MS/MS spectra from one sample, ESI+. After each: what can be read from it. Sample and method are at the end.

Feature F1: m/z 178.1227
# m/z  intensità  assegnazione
58.0656  132  C3H8N+
68.9593  51
80.1154  49
91.0544  115  C7H7+
111.1180  55
119.0491  278  C8H7O+
133.0649  55  C9H9O+
161.0963  334  C11H13O+
172.9533  65
178.1221  999  C11H16NO+ precursor
ID: Likely formula C11H15NO ([M+H]+, ion C11H16NO+). Eluted at 80 s.

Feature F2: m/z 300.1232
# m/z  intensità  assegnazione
58.0657  68  C3H8N+
70.0653  45  C4H8N+
72.0808  54  C4H10N+
115.0538  54  C9H7+
137.0598  118  C8H9O2+
164.0709  684  C9H10NO2+
170.0088  51
300.1235  999  C17H18NO4+ precursor
ID: Likely formula C17H17NO4 ([M+H]+, ion C17H18NO4+). Eluted at 82 s.
Ranked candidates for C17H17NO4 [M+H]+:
  0.21 2,3,9,10-Tetrahydroxyberbine, Oc1cc2c(cc1O)C1Cc3ccc(O)c(O)c3CN1CC2
  0.15 Oc1cc2c(cc1O)CN1CCc3cc(O)c(O)cc3C1C2
  0.64 something else

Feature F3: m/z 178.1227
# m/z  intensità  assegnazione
58.0657  206  C3H8N+
91.0543  198  C7H7+
119.0493  539  C8H7O+
136.0759  121  C8H10NO+
178.1224  999  C11H16NO+ precursor
ID: Ion formula C11H16NO+; adduct and structure open. Eluted at 102 s.
Ranked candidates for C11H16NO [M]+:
  0.34 (3-formylphenyl)methyl-trimethylazanium, C[N+](C)(C)Cc1cccc(C=O)c1
  0.27 (2-formylphenyl)methyl-trimethylazanium, C[N+](C)(C)Cc1ccccc1C=O
  0.16 trimethyl(phenacyl)azanium, C[N+](C)(C)CC(=O)c1ccccc1
  0.04 (4-formylphenyl)methyl-trimethylazanium, C[N+](C)(C)Cc1ccc(C=O)cc1
  0.19 something else

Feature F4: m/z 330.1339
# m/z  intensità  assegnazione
58.0656  74  C3H8N+
123.0441  139  C7H7O2+
151.0389  63  C8H7O3+
235.0755  143  C16H11O2+
263.0704  548  C17H11O3+
271.0967  91  C16H15O4+
281.0810  267  C17H13O4+
299.0915  369  C17H15O5+
312.1234  59  C18H18NO4+
330.1341  999  C18H20NO5+ precursor
ID: Likely formula C18H19NO5 ([M+H]+, ion C18H20NO5+). Eluted at 121 s.

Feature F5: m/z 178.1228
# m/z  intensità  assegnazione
58.0657  160  C3H8N+
60.0329  35
69.9848  37
73.0757  42
91.0544  93  C7H7+
105.9057  36
119.0494  406  C8H7O+
178.1225  999  C11H16NO+ precursor
ID: Ion formula C11H16NO+; adduct and structure open. Eluted at 124 s.
Ranked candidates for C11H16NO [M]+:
  0.34 (3-formylphenyl)methyl-trimethylazanium, C[N+](C)(C)Cc1cccc(C=O)c1
  0.27 (2-formylphenyl)methyl-trimethylazanium, C[N+](C)(C)Cc1ccccc1C=O
  0.16 trimethyl(phenacyl)azanium, C[N+](C)(C)CC(=O)c1ccccc1
  0.04 (4-formylphenyl)methyl-trimethylazanium, C[N+](C)(C)Cc1ccc(C=O)cc1
  0.19 something else

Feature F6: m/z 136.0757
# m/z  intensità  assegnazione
80.0497  28  C5H6N+
91.0543  376  C7H7+
93.0699  72  C7H9+
95.0491  75  C6H7O+
108.0444  39  C6H6NO+
108.0809  126  C7H10N+
108.0875  24
119.0492  99  C8H7O+
126.0548  73
136.0757  999  C8H10NO+ precursor
ID: Ion formula C8H10NO+; adduct and structure open. Eluted at 171 s.

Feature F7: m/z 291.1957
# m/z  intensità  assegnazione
81.0701  215  C6H9+
93.0699  188  C7H9+
105.0699  163  C8H9+
107.0855  170  C8H11+
119.0856  204  C9H11+
131.0856  175
135.0804  275  C9H11O+
145.1012  178
273.1848  439  C18H25O2+
291.1950  999  C18H27O3+ precursor
ID: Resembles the [M+H-2H2O]+ spectrum of FA 18:2;O3 (m/z 293.2111); the precursor differs by -H2. Ion formula C18H27O3+. The formula is firmer than the structure. Eluted at 251 s.

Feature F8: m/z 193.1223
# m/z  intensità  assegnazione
79.0544  316  C6H7+
81.0336  773  C5H5O+
91.0542  424  C7H7+
93.0699  570  C7H9+
95.0491  351  C6H7O+
105.0699  275  C8H9+
133.1011  999
147.1167  257
175.1117  315  C12H15O+
193.1221  394  C12H17O2+ precursor
ID: Ion formula C12H17O2+; adduct and structure open. May be an in-source fragment. Eluted at 268 s.

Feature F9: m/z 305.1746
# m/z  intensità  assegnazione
81.0701  425  C6H9+
91.0543  337  C7H7+
95.0855  342  C7H11+
119.0855  395  C9H11+
131.0855  376
135.0804  428  C9H11O+
147.0807  321  C10H11O+
273.1849  550
287.1645  670  C18H23O3+
305.1746  999  C18H25O4+ precursor
ID: Ion formula C18H25O4+; adduct and structure open. Eluted at 275 s.

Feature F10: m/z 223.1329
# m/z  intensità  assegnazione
67.0546  262  C5H7+
81.0336  510  C5H5O+
81.0700  376  C6H9+
93.0698  196  C7H9+
95.0492  323  C6H7O+
95.0855  273  C7H11+
107.0491  172  C7H7O+
123.0805  144  C8H11O+
159.1169  150  C12H15+
223.1324  999  C13H19O3+ precursor
ID: Ion formula C13H19O3+; adduct and structure open. Eluted at 278 s.

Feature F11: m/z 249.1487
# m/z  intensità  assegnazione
79.0544  518  C6H7+
93.0699  287  C7H9+
95.0491  332  C6H7O+
107.0492  393  C7H7O+
121.0648  328  C8H9O+
123.0440  428  C7H7O2+
185.1324  294  C14H17+
213.1274  242  C15H17O+
231.1380  366  C15H19O2+
249.1484  999  C15H21O3+ precursor
ID: Ion formula C15H21O3+; adduct and structure open. Eluted at 282 s.

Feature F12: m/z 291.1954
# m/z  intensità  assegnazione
57.0340  330
81.0700  316  C6H9+
109.0648  333  C7H9O+
119.0855  364  C9H11+
131.0854  337
135.0803  619  C9H11O+
145.1012  332
217.1587  358
273.1847  730  C18H25O2+
291.1953  999  C18H27O3+ precursor
ID: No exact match. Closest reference: FA 18:2;O3 ([M+H-2H2O]+ 293.2111), shifted by -2.0157 (-H2). Ion formula C18H27O3+. The link is tentative. Eluted at 297 s.

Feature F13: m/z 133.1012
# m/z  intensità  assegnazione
55.0548  35
67.0546  24
79.0544  40
91.0543  382  C7H7+
105.0700  999  C8H9+
131.0856  64
133.1012  908
ID: Ion formula C10H13+; adduct and structure open. May be an in-source fragment. Eluted at 300 s.

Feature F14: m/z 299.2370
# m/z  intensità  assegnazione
85.0649  215  C5H9O+
95.0856  170  C7H11+
131.0856  131
145.1014  173
147.1168  185
159.1169  206  C12H15+
161.1324  166  C12H17+
253.1948  132  C19H25+
281.2265  577  C21H29+
299.2371  999  C21H31O+ precursor
ID: Ion formula C21H31O+; adduct and structure open. Class: Steroids and steroid derivatives. Eluted at 300 s.

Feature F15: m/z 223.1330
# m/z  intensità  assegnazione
67.0546  59  C5H7+
81.0337  66  C5H5O+
81.0701  109  C6H9+
93.0700  48  C7H9+
95.0493  154  C6H7O+
95.0856  100  C7H11+
107.0856  42  C8H11+
109.1014  44  C8H13+
145.1012  42
223.1328  999  C13H19O3+ precursor
ID: Ion formula C13H19O3+; adduct and structure open. Eluted at 308 s.

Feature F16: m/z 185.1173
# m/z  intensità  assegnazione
55.0548  658  C4H7+
67.0546  174  C5H7+
79.0545  213  C6H7+
81.0700  196  C6H9+
83.0857  460  C6H11+
97.1012  999  C7H13+
107.0855  364  C8H11+
125.0961  431  C8H13O+
143.0856  176
157.1013  197
ID: Ion formula C10H17O3+; adduct and structure open. Eluted at 312 s.

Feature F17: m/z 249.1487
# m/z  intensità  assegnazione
67.0546  227  C5H7+
79.0544  399  C6H7+
81.0337  339  C5H5O+
93.0699  290  C7H9+
95.0492  259  C6H7O+
107.0492  577  C7H7O+
121.0648  282  C8H9O+
123.0441  236  C7H7O2+
231.1381  237  C15H19O2+
249.1482  999  C15H21O3+ precursor
ID: Ion formula C15H21O3+; adduct and structure open. Eluted at 318 s.

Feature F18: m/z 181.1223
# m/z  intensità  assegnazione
67.0546  555  C5H7+
79.0544  618  C6H7+
81.0337  660  C5H5O+
83.0493  465  C5H7O+
93.0699  767  C7H9+
107.0856  550  C8H11+
121.1012  999
135.1168  837
163.1118  832  C11H15O+
181.1223  949  C11H17O2+ precursor
ID: Ion formula C11H17O2+; adduct and structure open. Eluted at 319 s.

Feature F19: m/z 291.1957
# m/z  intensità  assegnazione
81.0701  283  C6H9+
93.0700  304  C7H9+
95.0492  612  C6H7O+
107.0855  253  C8H11+
119.0856  299  C9H11+
131.0856  387
135.0805  330  C9H11O+
145.1013  289
273.1849  588  C18H25O2+
291.1956  999  C18H27O3+ precursor
ID: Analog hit: FA 18:2;O3 | [M+H-2H2O]+ | delta -2.0157 | -H2. That gives C18H27O3+. Treat the relationship as a lead only. Eluted at 320 s.

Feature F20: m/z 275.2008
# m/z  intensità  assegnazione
81.0700  123  C6H9+
91.0543  189  C7H7+
105.0699  339  C8H9+
119.0856  332  C9H11+
131.0857  106
133.1012  362
145.1013  125
147.1169  300
159.1169  132  C12H15+
275.2007  999  C18H27O2+ precursor
ID: Ion formula C18H27O2+; adduct and structure open. Class: Fatty Acyls. Eluted at 325 s.

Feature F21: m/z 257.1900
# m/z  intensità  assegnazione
131.0856  276
143.0856  221  C11H11+
145.1012  958
157.1013  252  C12H13+
159.1169  472  C12H15+
171.1169  227  C13H15+
183.1169  206  C14H15+
185.1325  483  C14H17+
239.1796  346  C18H23+
257.1901  999  C18H25O+ precursor
ID: Ion formula C18H25O+; adduct and structure open. Eluted at 330 s.

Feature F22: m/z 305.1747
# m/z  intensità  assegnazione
57.0340  643  C3H5O+
81.0700  614  C6H9+
93.0699  478  C7H9+
107.0855  501  C8H11+
119.0855  509  C9H11+
131.0854  500
135.0803  890  C9H11O+
273.1847  709
287.1644  586  C18H23O3+
305.1742  999  C18H25O4+ precursor
ID: Ion formula C18H25O4+; adduct and structure open. Eluted at 339 s.

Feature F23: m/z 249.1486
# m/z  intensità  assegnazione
79.0544  450  C6H7+
81.0700  292  C6H9+
93.0699  402  C7H9+
95.0491  306  C6H7O+
107.0492  512  C7H7O+
107.0855  291  C8H11+
121.0648  292  C8H9O+
123.0440  488  C7H7O2+
231.1379  312  C15H19O2+
249.1483  999  C15H21O3+ precursor
ID: Ion formula C15H21O3+; adduct and structure open. Eluted at 341 s.

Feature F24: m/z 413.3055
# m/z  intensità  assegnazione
95.0856  747  C7H11+
109.1012  205  C8H13+
115.0867  249
141.0909  389  C8H13O2+
145.1009  200
159.1169  203  C12H15+
253.1952  426  C19H25+
255.2107  384  C19H27+
395.2935  999  C27H39O2+
413.3057  461  C27H41O3+ precursor
ID: Ion formula C27H41O3+; adduct and structure open. Class: Steroids and steroid derivatives. Eluted at 343 s.

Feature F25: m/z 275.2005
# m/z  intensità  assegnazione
93.0699  122  C7H9+
95.0855  155  C7H11+
105.0699  222  C8H9+
107.0855  140  C8H11+
119.0856  225  C9H11+
133.1011  257
147.1168  280
159.1169  125  C12H15+
161.1325  144  C12H17+
275.2006  999  C18H27O2+ precursor
ID: Ion formula C18H27O2+; adduct and structure open. Class: Fatty Acyls. Eluted at 348 s.

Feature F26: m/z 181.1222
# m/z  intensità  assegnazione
67.0546  87  C5H7+
93.0700  214  C7H9+
107.0856  110  C8H11+
119.0856  95  C9H11+
121.1012  999
125.0597  104  C7H9O2+
135.1168  144
145.1012  88
163.1118  449  C11H15O+
181.1223  179  C11H17O2+ precursor
ID: Likely formula C11H16O2 ([M+H]+, ion C11H17O2+). Eluted at 348 s.

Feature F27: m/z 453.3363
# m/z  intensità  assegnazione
81.0701  547  C6H9+
95.0855  867  C7H11+
107.0854  536  C8H11+
109.1012  523  C8H13+
119.0854  579  C9H11+
130.0497  545
155.0105  732
159.1171  570  C12H15+
201.1635  701  C15H21+
299.2582  999  C18H35O3+
ID: Ion formula C30H45O3+; adduct and structure open. Eluted at 355 s.
Ranked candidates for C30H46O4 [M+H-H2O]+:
  0.11 enoxolone, CC1(C(=O)O)CCC2(C)CCC3(C)C(=CC(=O)C4C5(C)CCC(O)C(C)(C)C5CCC43C)C2C1
  0.89 something else

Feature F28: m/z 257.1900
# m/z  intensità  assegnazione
67.0546  309  C5H7+
69.0702  291  C5H9+
81.0701  440  C6H9+
83.0857  319  C6H11+
95.0855  561  C7H11+
109.1012  347  C8H13+
145.1012  721
159.1169  333  C12H15+
239.1796  291  C18H23+
257.1902  999  C18H25O+ precursor
ID: Ion formula C18H25O+; adduct and structure open. Eluted at 355 s.

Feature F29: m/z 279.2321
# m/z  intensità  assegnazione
67.0546  677  C5H7+
81.0701  999  C6H9+
93.0699  131  C7H9+
95.0856  842  C7H11+
107.0856  124  C8H11+
109.1013  532  C8H13+
121.1013  161
123.1169  324  C9H15+
137.1326  131  C10H17+
279.2319  471  C18H31O2+ precursor
ID: Ion formula C18H31O2+; adduct and structure open. Class: Fatty Acyls. Eluted at 370 s.

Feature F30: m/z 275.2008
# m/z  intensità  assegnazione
81.0700  137  C6H9+
91.0543  155  C7H7+
105.0699  261  C8H9+
119.0856  261  C9H11+
133.1012  315
145.1012  120
147.1168  222
159.1169  137  C12H15+
219.1744  124  C15H23O+
275.2006  999  C18H27O2+ precursor
ID: Ion formula C18H27O2+; adduct and structure open. Eluted at 371 s.

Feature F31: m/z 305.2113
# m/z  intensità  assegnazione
81.0701  461  C6H9+
93.0699  433  C7H9+
95.0492  690  C6H7O+
105.0699  439  C8H9+
119.0856  459  C9H11+
131.0856  701
135.0805  640  C9H11O+
145.1012  513
273.1850  918
305.2108  999  C19H29O3+ precursor
ID: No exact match. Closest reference: FA 18:3;O2 ([M+H-H2O]+ 293.2111), shifted by +12.0000 (+C). That gives C19H29O3+. The formula is firmer than the structure. Eluted at 372 s.

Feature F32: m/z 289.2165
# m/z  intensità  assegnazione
81.0701  409  C6H9+
91.0543  409  C7H7+
105.0700  637  C8H9+
119.0856  667  C9H11+
133.1013  530
145.1013  400
147.0805  602  C10H11O+
147.1169  455
271.1693  400
289.2159  999  C19H29O2+ precursor
ID: Ion formula C19H29O2+; adduct and structure open. Eluted at 375 s.

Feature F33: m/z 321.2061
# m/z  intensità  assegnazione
57.0340  273  C3H5O+
81.0701  313  C6H9+
83.0494  602  C5H7O+
97.1014  274  C7H13+
107.0857  285  C8H11+
125.0962  333  C8H13O+
135.0806  307  C9H11O+
271.1696  260  C18H23O2+
289.1802  999  C18H25O3+
321.2068  483  C19H29O4+ precursor
ID: Ion formula C19H29O4+; adduct and structure open. Eluted at 378 s.
Ranked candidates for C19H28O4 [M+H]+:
  0.11 CCC(=O)C=CC1=C(CCCCCCCC(=O)OC)C(=O)CC1
  0.08 CCC1=C(C=CC(=O)CCCCCCCC(=O)OC)CCC1=O
  0.81 something else

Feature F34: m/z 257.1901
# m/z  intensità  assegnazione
131.0856  359
145.1012  697
157.1013  293  C12H13+
159.1170  506  C12H15+
171.1169  321  C13H15+
173.1324  285  C13H17+
183.1171  192  C14H15+
185.1326  328  C14H17+
239.1796  348  C18H23+
257.1901  999  C18H25O+ precursor
ID: Ion formula C18H25O+; adduct and structure open. Eluted at 379 s.

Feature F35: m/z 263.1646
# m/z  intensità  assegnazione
81.0336  590  C5H5O+
81.0700  896  C6H9+
93.0699  711  C7H9+
95.0855  890  C7H11+
107.0492  999  C7H7O+
109.1012  577  C8H13+
121.0648  620  C8H9O+
121.1011  564
245.2263  546
263.1642  849  C16H23O3+ precursor
ID: Ion formula C16H23O3+; adduct and structure open. This ion alone may not settle the call. Eluted at 383 s.

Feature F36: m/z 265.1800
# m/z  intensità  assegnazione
79.0544  315  C6H7+
81.0700  431  C6H9+
91.0543  448  C7H7+
93.0699  356  C7H9+
105.0699  478  C8H9+
119.0856  486  C9H11+
131.0856  703
187.1481  316  C14H19+
205.1589  318  C14H21O+
233.1537  999  C15H21O2+
ID: Ion formula C16H25O3+; adduct and structure open. Eluted at 383 s.

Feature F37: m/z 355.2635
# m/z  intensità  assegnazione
81.0701  86  C6H9+
107.0855  89  C8H11+
145.1012  645
147.1168  100
149.1326  257  C11H17+
199.1481  114  C15H19+
213.1637  101  C16H21+
309.2577  999  C23H33+
337.2523  123  C24H33O+
355.2633  642  C24H35O2+ precursor
ID: Ion formula C24H35O2+; adduct and structure open. Class: Steroids and steroid derivatives. Eluted at 384 s.

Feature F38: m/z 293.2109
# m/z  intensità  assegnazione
67.0546  681  C5H7+
81.0701  999  C6H9+
83.0493  360  C5H7O+
93.0699  360  C7H9+
95.0856  906  C7H11+
107.0856  357  C8H11+
109.1012  575  C8H13+
121.1012  306
275.2007  604  C18H27O2+
293.2101  974  C18H29O3+ precursor
ID: Ion formula C18H29O3+; adduct and structure open. Class: Fatty Acyls. Eluted at 390 s.

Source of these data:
Source given for the study: environmental samples
Mass spectrometer: Q Exactive
Preparation in this study: Extraction in 7:3 MeOH:water (bulk) or 9:1 ethanol:water (swabs), Oasis HLB SPE, Vanquish UHPLC Kinetex C18, Q Exactive positive-mode DDA.
This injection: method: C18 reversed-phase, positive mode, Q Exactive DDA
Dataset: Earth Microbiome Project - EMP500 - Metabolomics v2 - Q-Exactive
